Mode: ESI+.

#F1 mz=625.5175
large (> 40 %):
625.5176 [C41H69O4+ precursor]
medium (10–40 %):
79.0547 [C6H7+]; 81.0703 [C6H9+]; 83.0859 [C6H11+]; 85.1016 [C6H13+]; 91.0545 [C7H7+]; 93.0702 [C7H9+]; 95.0858 [C7H11+]; 105.0701 [C8H9+]; 109.1013 [C8H13+]; 119.0855 [C9H11+]; 131.0854 [C10H11+]; 341.3040 [C21H41O3+]
small (≤ 10 %):
97.1014 [C7H13+]; 107.0857 [C8H11+]; 117.0699 [C9H9+]; 121.1012 [C9H13+]; 123.1168 [C9H15+]; 129.0697 [C10H9+]; 133.1010 [C10H13+]; 135.1166 [C10H15+]; 145.1009 [C11H13+]; 147.1165 [C11H15+]; 159.1165 [C12H15+]; 203.1791 [C15H23+]; 239.2364 [C16H31O+]; 313.2736 [C19H37O3+]; 339.2885 [C21H39O3+]
Likely formula C41H70O5 ([M+H-H2O]+, ion C41H69O4+). Class: Glycerolipids. Observed at 563 s. Collision energy 25.

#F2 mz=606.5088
large (> 40 %):
311.2569; 335.2571 [C21H35O3+]; 337.2731 [C21H37O3+]; 571.4711 [C37H63O4+ (H2O + NH3 lost)]
medium (10–40 %):
81.0703 [C6H9+]; 83.0860 [C6H11+]; 93.0705 [C7H9+]; 95.0859 [C7H11+]; 109.1014 [C8H13+]; 121.1014 [C9H13+]; 123.1168 [C9H15+]; 135.1165 [C10H15+]; 163.1475 [C12H19+]; 243.2102 [C18H27+]; 261.2209 [C18H29O+]; 307.2281 [C19H31O3+]; 309.2414; 339.2883
small (≤ 10 %):
97.1013 [C7H13+]; 107.0860 [C8H11+]; 133.1018 [C10H13+]; 137.1321 [C10H17+]; 147.1168 [C11H15+]; 149.1321 [C11H17+]; 173.1324 [C13H17+]; 177.1636 [C13H21+]; 215.1788 [C16H23+]; 589.4820 [C37H65O5+ (NH3 lost)]
[M+NH4]+ of DG 34:4, C37H64O5 (rule-based lipid annotation). Sum composition; the individual chains are not resolved. Observed at 564 s. Collision energy 25.

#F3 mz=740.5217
large (> 40 %):
313.2727; 599.5023 [C39H67O4+ (C2H8NO4P lost)]
small (≤ 10 %):
79.0546; 81.0702 [C6H9+]; 83.0860; 85.1017; 91.0546 [C7H7+]; 93.0701; 95.0858 [C7H11+]; 97.1012; 105.0700; 107.0859; 109.1014 [C8H13+]; 117.0697; 119.0855 [C9H11+]; 121.1010; 123.1168; 131.0853; 133.1010; 137.1319; 147.1164; 171.1164; 203.1790 [C15H23+]; 239.2365 [C16H31O+]; 269.2256; 330.2781; 361.2712; 367.2827
[M+H]+ of PE 36:4, C41H74NO8P (rule-based lipid annotation). Only the total of carbons and double bonds is known. Observed at 565 s. Collision energy 25.

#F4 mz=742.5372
large (> 40 %):
601.5178 [C39H69O4+ (C2H8NO4P lost)]
small (≤ 10 %):
79.0548; 81.0703 [C6H9+]; 83.0860; 85.1017; 93.0702; 95.0858 [C7H11+]; 97.1014; 107.0855; 109.1011; 121.1012; 123.1170; 135.1162; 149.1322; 161.1327; 163.1476; 184.0726; 239.2370; 263.2372; 265.2524; 306.2804; 332.2929; 363.2904
phosphatidylethanolamine; PE 36:3; C41H76NO8P; [M+H]+. Sum composition; the individual chains are not resolved. Observed at 567 s. Collision energy 25.

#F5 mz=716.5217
large (> 40 %):
575.5020 [C37H67O4+ (C2H8NO4P lost)]
small (≤ 10 %):
81.0704 [C6H9+]; 83.0860; 85.1015; 95.0858 [C7H11+]; 97.1015; 109.1012 [C8H13+]; 123.1167; 137.1321; 143.8684; 239.2360; 263.2358; 306.2794; 313.2740; 337.2738
[M+H]+ of PE 34:2, C39H74NO8P (rule-based lipid annotation). Observed at 564 s. Collision energy 25.

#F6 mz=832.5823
large (> 40 %):
184.0729
small (≤ 10 %):
86.0968 [C5H12N+]; 124.9998; 146.9814; 649.5159; 773.5061; 832.5815 [C46H84NNaO8P+ precursor]
The ion is C46H84NNaO8P+. Class: Glycerophospholipids. This ion alone may not settle the call. Observed at 569 s. Collision energy 25.

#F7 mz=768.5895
large (> 40 %):
184.0730 [C5H15NO4P+]
medium (10–40 %):
627.5280
small (≤ 10 %):
81.0702; 86.0969; 95.0859; 109.1014; 124.9998; 625.5185; 626.5217; 768.5893 [C44H83NO7P+ precursor]
Lipid: PC O-36:4 (C44H82NO7P, [M+H]+). Sum composition; the individual chains are not resolved. Observed at 564 s. Collision energy 25.

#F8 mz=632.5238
large (> 40 %):
335.2572 [C21H35O3+]; 337.2727
medium (10–40 %):
81.0702 [C6H9+]; 95.0858 [C7H11+]; 109.1013 [C8H13+]; 261.2205; 597.4886 [C39H65O4+ (H2O + NH3 lost)]
small (≤ 10 %):
83.0855 [C6H11+]; 93.0702 [C7H9+]; 97.1013; 107.0859 [C8H11+]; 119.0858 [C9H11+]; 121.1011 [C9H13+]; 123.1167 [C9H15+]; 133.1008 [C10H13+]; 135.1165 [C10H15+]; 137.1316; 147.1173; 149.1317; 161.1326 [C12H17+]; 163.1480 [C12H19+]; 173.1328; 243.2104 [C18H27+]; 245.2259; 263.2355; 301.2263; 317.2458; 615.4927
[M+NH4]+ of DG 18:2_18:3, C39H66O5 (rule-based lipid annotation). Double-bond positions are not determined. Observed at 564 s. Collision energy 25.

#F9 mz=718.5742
large (> 40 %):
184.0730 [C5H15NO4P+]
medium (10–40 %):
577.5090 [C36H67NO4+•]
small (≤ 10 %):
81.0704; 86.0968; 95.0859; 109.1014; 124.9997; 575.5017; 576.5057; 718.5738 [C40H81NO7P+ precursor]
[M+H]+ of PC O-32:1, C40H80NO7P (rule-based lipid annotation). Sum composition; the individual chains are not resolved. Observed at 565 s. Collision energy 25.

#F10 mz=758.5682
large (> 40 %):
184.0729 [C5H15NO4P+]
small (≤ 10 %):
86.0968; 124.9997; 758.5684 [C42H81NO8P+ precursor]
Lipid PC 34:2 (C42H80NO8P, [M+H]+); chains and positions are not fixed. Observed at 564 s. Collision energy 25.

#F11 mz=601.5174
large (> 40 %):
601.5175 [C39H69O4+ precursor]
medium (10–40 %):
81.0703 [C6H9+]; 83.0859 [C6H11+]; 95.0858 [C7H11+]; 109.1013 [C8H13+]; 121.1012 [C9H13+]
small (≤ 10 %):
79.0547 [C6H7+]; 91.0545 [C7H7+]; 93.0702 [C7H9+]; 97.1014 [C7H13+]; 105.0700 [C8H9+]; 107.0857 [C8H11+]; 111.1169 [C8H15+]; 119.0855 [C9H11+]; 123.1168 [C9H15+]; 133.1010 [C10H13+]; 135.1166 [C10H15+]; 137.1322 [C10H17+]; 147.1166 [C11H15+]; 149.1322 [C11H17+]; 151.1478 [C11H19+]; 153.1270 [C10H17O+]; 161.1322 [C12H17+]; 163.1477 [C12H19+]; 175.1477 [C13H19+]; 247.2414 [C18H31+]; 263.2363 [C18H31O+]; 265.2518
The ion is C39H69O4+. Class: Glycerolipids. Observed at 563 s. Collision energy 25.

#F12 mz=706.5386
large (> 40 %):
184.0729 [C5H15NO4P+]; 361.2726; 385.2728; 577.5179 [C37H69O4+ (CH8NO4P lost)]
medium (10–40 %):
79.0547 [C6H7+]; 81.0703 [C6H9+]; 91.0545 [C7H7+]; 93.0702 [C7H9+]; 95.0858 [C7H11+]; 105.0701 [C8H9+]; 107.0855 [C8H11+]; 109.1014 [C8H13+]; 117.0699 [C9H9+]; 119.0855 [C9H11+]; 121.1010 [C9H13+]; 131.0854 [C10H11+]; 133.1008 [C10H13+]; 135.1169 [C10H15+]; 145.1008 [C11H13+]; 147.1166 [C11H15+]; 157.1010 [C12H13+]; 159.1164 [C12H15+]; 161.1317; 171.1162 [C13H15+]; 203.1788 [C15H23+]; 266.2838 [C18H36N+]; 269.2253; 565.5087
Level 3: PC 30:0 | C38H76NO8P | [M+H]+. Sum composition; the individual chains are not resolved. Observed at 568 s. Collision energy 25.

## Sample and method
MS platform: Thermo Q Exactive Plus Orbitrap
Study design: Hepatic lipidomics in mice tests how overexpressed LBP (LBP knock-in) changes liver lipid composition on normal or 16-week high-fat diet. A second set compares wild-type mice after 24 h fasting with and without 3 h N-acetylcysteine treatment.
Run type: pooled QC
Method: positive mode, reversed phase C18
Sample: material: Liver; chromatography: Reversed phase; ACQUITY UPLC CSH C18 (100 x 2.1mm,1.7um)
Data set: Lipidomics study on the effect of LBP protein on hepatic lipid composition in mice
